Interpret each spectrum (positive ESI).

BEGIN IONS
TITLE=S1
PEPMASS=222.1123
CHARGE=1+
222.1120 100 C12H16NO3+ precursor
178.1225 31 C11H16NO+ (loss of CO2)
175.9855 8
171.1570 4
163.8760 4
163.0388 16 C9H7O3+ (loss of C3H9N)
135.0441 46 C8H7O2+ (loss of C4H9NO)
119.0491 59 C8H7O+
118.0410 17 C8H6O+•
116.9713 4
107.0489 9 C7H7O+
76.9517 4
59.0731 9
58.0653 60 C3H8N+
55.0182 3 C3H3O+
END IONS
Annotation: The ion is C12H16NO3+. RT 4.9 min.

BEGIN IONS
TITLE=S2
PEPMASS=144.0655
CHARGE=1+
144.0650 8 C6H10NO3+ precursor
117.9796 2
116.9718 10
116.1068 14
102.0549 2
98.0963 27
98.0600 44 C5H8NO+ (loss of CH2O2)
88.0392 100 C3H6NO2+ (loss of C3H4O)
86.0965 5
84.9599 2
84.0443 8 C4H6NO+ (loss of C2H4O2)
81.0699 3
70.0650 20 C4H8N+ (loss of C2H2O3)
69.0699 14 C5H9+ (loss of CHNO3)
60.0446 2
58.0655 4 C3H8N+ (loss of C3H2O3)
56.0498 5 C3H6N+ (loss of C3H4O3)
55.0545 4
END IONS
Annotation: The ion is C6H10NO3+. RT 4.8 min.

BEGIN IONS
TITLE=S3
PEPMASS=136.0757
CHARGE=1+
136.0756 91 C8H10NO+ precursor
121.9659 7
119.0354 7
118.0650 35 C8H8N+ (loss of H2O)
108.0449 6 C6H6NO+ (loss of C2H4)
94.0651 100 C6H8N+ (loss of C2H2O)
89.9635 7
62.9293 5
59.0494 5 C3H7O+ (loss of C5H3N)
55.9347 5
END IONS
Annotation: The ion is C8H10NO+. RT 4.7 min.

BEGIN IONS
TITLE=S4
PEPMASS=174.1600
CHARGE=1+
174.1601 9 C8H20N3O+ precursor
160.0135 7
159.9690 3
150.9685 3
131.9739 12
129.1021 100 C6H13N2O+ (loss of C2H7N)
117.9659 2
113.9636 14
103.1228 8 C5H15N2+ (loss of C3H5NO)
90.9477 4
86.0963 9 C5H12N+ (loss of C3H8N2O)
72.9370 6
58.0653 6 C3H8N+
56.9423 4
END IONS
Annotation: The ion is C8H20N3O+. RT 4.8 min.
Ranked candidates for C8H19N3O [M+H]+: 0.30 1-[3-(dimethylamino)propyl]-3-ethylurea, CCNC(=O)NCCCN(C)C; 0.03 3-[3-(dimethylamino)propyl]-1,1-dimethylurea, CN(C)CCCNC(=O)N(C)C; 0.67 something else

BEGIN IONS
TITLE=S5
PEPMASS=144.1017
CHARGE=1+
144.1020 6 C7H14NO2+ precursor
117.9795 3
116.9720 15
116.1068 16 C6H14NO+ (loss of CO)
116.0709 3
102.0551 3
98.0964 27 C6H12N+ (loss of CH2O2)
98.0600 47 C5H8NO+ (loss of C2H6O)
88.0756 2
88.0392 100 C3H6NO2+ (loss of C4H8)
86.0964 5 C5H12N+ (loss of C2H2O2)
85.0646 2
84.9597 4
84.0443 7 C4H6NO+ (loss of C3H8O)
81.0698 4 C6H9+ (loss of CH5NO2)
75.9453 3
71.0492 3
70.0651 21 C4H8N+ (loss of C3H6O2)
69.0698 12 C5H9+ (loss of C2H5NO2)
58.9426 3
58.0653 2
57.0701 2
56.0496 4
END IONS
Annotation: The ion is C7H14NO2+. RT 4.8 min.

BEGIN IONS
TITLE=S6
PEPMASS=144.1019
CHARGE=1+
144.1019 7 C7H14NO2+ precursor
126.0547 3
116.9719 11
116.1070 14 C6H14NO+ (loss of CO)
99.0439 2
98.0964 28 C6H12N+ (loss of CH2O2)
98.0600 52 C5H8NO+ (loss of C2H6O)
88.0392 100 C3H6NO2+ (loss of C4H8)
86.0963 5 C5H12N+ (loss of C2H2O2)
84.9597 2
84.0443 9 C4H6NO+ (loss of C3H8O)
81.0698 4
70.0651 21 C4H8N+ (loss of C3H6O2)
69.0699 15 C5H9+ (loss of C2H5NO2)
58.0654 4 C3H8N+ (loss of C4H6O2)
56.0497 5 C3H6N+ (loss of C4H8O2)
55.0545 4
END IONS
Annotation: The ion is C7H14NO2+. RT 4.8 min.

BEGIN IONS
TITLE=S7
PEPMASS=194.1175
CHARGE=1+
194.1175 100 C11H16NO2+ precursor
179.9917 6
165.9760 7
149.0597 7 C9H9O2+ (loss of C2H7N)
148.0753 5 C9H10NO+ (loss of C2H6O)
147.9655 5
135.0440 93 C8H7O2+ (loss of C3H9N)
133.9745 3
123.9650 4
121.9496 8
120.9652 5
120.0808 21 C8H10N+ (loss of C3H6O2)
117.9793 5
107.0489 14 C7H7O+ (loss of C4H9NO)
103.9391 5
91.0626 4
88.9524 3
69.0635 3
59.0493 15 C3H7O+
58.0653 27 C3H8N+
53.9392 7
END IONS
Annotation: Ion C11H16NO2+, likely [M+H]+ of C11H15NO2; structure open. RT 4.8 min.

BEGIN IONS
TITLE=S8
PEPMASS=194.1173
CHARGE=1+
194.1173 100 C11H16NO2+ precursor
179.9928 4
165.9761 7
161.9812 3
149.0598 5 C9H9O2+ (loss of C2H7N)
135.0439 92 C8H7O2+ (loss of C3H9N)
128.8665 3
123.9656 4
121.9500 10
120.0806 24 C8H10N+ (loss of C3H6O2)
117.9535 3
113.9789 3
107.0492 12 C7H7O+ (loss of C4H9NO)
105.0694 3
103.9393 5
92.8612 3
88.9524 4
60.0524 3
59.0494 18 C3H7O+
58.0653 22 C3H8N+
53.9393 7
END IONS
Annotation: Ion C11H16NO2+, likely [M+H]+ of C11H15NO2; structure open. RT 4.8 min.

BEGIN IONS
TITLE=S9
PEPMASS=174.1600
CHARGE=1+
174.1600 10 C8H20N3O+ precursor
160.0135 7
159.9691 3
150.9688 3
131.9738 10
129.1021 100 C6H13N2O+ (loss of C2H7N)
117.9659 2
113.9636 14
103.1229 8 C5H15N2+ (loss of C3H5NO)
90.9476 4
86.0963 9 C5H12N+ (loss of C3H8N2O)
72.9371 6
58.0653 6 C3H8N+
56.9424 5
END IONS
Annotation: The ion is C8H20N3O+. RT 4.8 min.
Ranked candidates for C8H19N3O [M+H]+: 0.30 1-[3-(dimethylamino)propyl]-3-ethylurea, CCNC(=O)NCCCN(C)C; 0.03 3-[3-(dimethylamino)propyl]-1,1-dimethylurea, CN(C)CCCNC(=O)N(C)C; 0.67 something else

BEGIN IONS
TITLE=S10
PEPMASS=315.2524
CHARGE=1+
259.1895 52 C14H27O4+ from *OC(=O)CCCCCCCCC(=O)OCCCC
203.1275 100 C10H19O4+
178.8419 6
160.0587 6
149.0958 12 C10H13O+
139.1116 72 C9H15O+
131.0852 8 C10H11+
121.1013 49 C9H13+
107.0851 7 C8H11+
102.0516 6
97.1012 17 C7H13+
97.0648 18 C6H9O+
95.0855 17 C7H11+
93.0697 29 C7H9+
83.0489 8 C5H7O+
81.0698 28 C6H9+
79.0542 12 C6H7+
77.0237 5
69.0699 34 C5H9+
67.0541 10 C5H7+
57.0701 5 C4H9+ from *CCCC
55.0544 11 C4H7+
END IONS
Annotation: Dibutyl sebacate, C18H34O4, [M+H]+, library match (level 2). SMILES CCCCOC(=O)CCCCCCCCC(=O)OCCCC A positional isomer or stereoisomer could give the same spectrum. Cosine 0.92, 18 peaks. RT 4.9 min.

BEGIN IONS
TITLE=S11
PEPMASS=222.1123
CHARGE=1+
222.1120 100 C12H16NO3+ precursor
178.1225 37 C11H16NO+ (loss of CO2)
175.9862 5
163.0389 21 C9H7O3+ (loss of C3H9N)
135.0441 41 C8H7O2+ (loss of C4H9NO)
119.0491 59 C8H7O+
118.0411 20 C8H6O+•
116.9724 4
107.0494 10 C7H7O+
105.0859 3
101.0318 4
60.0811 3 C3H10N+
59.0733 9
58.0653 60 C3H8N+
END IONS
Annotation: The ion is C12H16NO3+. RT 4.8 min.

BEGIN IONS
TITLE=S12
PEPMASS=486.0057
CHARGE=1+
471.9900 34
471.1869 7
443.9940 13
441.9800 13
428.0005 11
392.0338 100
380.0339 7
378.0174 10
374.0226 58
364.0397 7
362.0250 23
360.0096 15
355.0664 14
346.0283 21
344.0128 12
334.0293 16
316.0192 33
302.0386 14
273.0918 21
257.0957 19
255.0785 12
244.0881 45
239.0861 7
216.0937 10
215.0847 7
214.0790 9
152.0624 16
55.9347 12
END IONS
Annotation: Unknown. RT 4.9 min.

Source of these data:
Acquired on: Q Exactive
Sample: run type: blank
Title: BAAT knockout mouse metabolome
